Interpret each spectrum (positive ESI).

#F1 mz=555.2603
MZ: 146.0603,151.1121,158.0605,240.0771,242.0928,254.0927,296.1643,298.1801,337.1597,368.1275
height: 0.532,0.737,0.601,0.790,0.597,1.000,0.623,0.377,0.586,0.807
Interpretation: Likely formula C32H34N4O5 ([M+H]+, ion C32H35N4O5+). tR 7.1 min.
Fragment ions: 146.0603: C9H8NO+; 151.1121: C10H15O+; 158.0605: C10H8NO+; 240.0771: C13H10N3O2+; 242.0928: C13H12N3O2+; 254.0927: C14H12N3O2+; 296.1643: C19H22NO2+; 298.1801: C19H24NO2+; 337.1597: C25H21O+; 368.1275: C24H18NO3+

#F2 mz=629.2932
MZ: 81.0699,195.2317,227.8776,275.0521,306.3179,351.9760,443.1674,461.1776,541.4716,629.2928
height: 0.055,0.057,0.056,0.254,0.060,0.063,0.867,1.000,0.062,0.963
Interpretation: Likely formula C32H46O11 ([M+Na]+, ion C32H46NaO11+). tR 8.5 min.
Fragment ions: 81.0699: C6H9+; 275.0521: C12H12NaO6+; 443.1674: C22H28NaO8+; 461.1776: C22H30NaO9+; 629.2928: precursor

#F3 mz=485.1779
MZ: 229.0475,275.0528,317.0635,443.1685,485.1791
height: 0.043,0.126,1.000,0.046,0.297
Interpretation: Likely formula C24H30O9 ([M+Na]+, ion C24H30NaO9+). tR 6.8 min.
Fragment ions: 229.0475: C11H10NaO4+; 275.0528: C12H12NaO6+; 317.0635: C14H14NaO7+; 443.1685: C22H28NaO8+; 485.1791: precursor

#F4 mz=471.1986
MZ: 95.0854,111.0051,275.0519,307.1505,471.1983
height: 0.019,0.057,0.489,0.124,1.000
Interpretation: Likely formula C24H32O8 ([M+Na]+, ion C24H32NaO8+). tR 7.5 min.
Fragment ions: 111.0051: C3H4NaO3+; 275.0519: C12H12NaO6+; 307.1505: C15H24NaO5+; 471.1983: precursor

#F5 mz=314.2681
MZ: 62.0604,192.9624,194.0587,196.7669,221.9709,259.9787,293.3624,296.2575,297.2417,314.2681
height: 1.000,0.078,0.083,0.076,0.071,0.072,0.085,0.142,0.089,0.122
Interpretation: Likely formula C18H35NO3 ([M+H]+, ion C18H36NO3+). Class: Organonitrogen compounds. tR 8.5 min.
Fragment ions: 62.0604: C2H8NO+; 296.2575: C18H34NO2+; 297.2417: C18H33O3+; 314.2681: precursor

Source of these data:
Sample origin: Methylobacter tundripaludum
Instrument: Q-Exactive
Study design: Non-targeted MS/MS screening of natural products from the methanotroph Methylobacter tundripaludum. Wild type, a knockout mutant and 15N-labelled cultures were analysed, along with chromatographic fractions for structure elucidation.
Preparation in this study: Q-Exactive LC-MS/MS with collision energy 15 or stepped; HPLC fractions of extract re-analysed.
Genotype: wild type
Title: Methylobacter Natural Product Discovery
Repository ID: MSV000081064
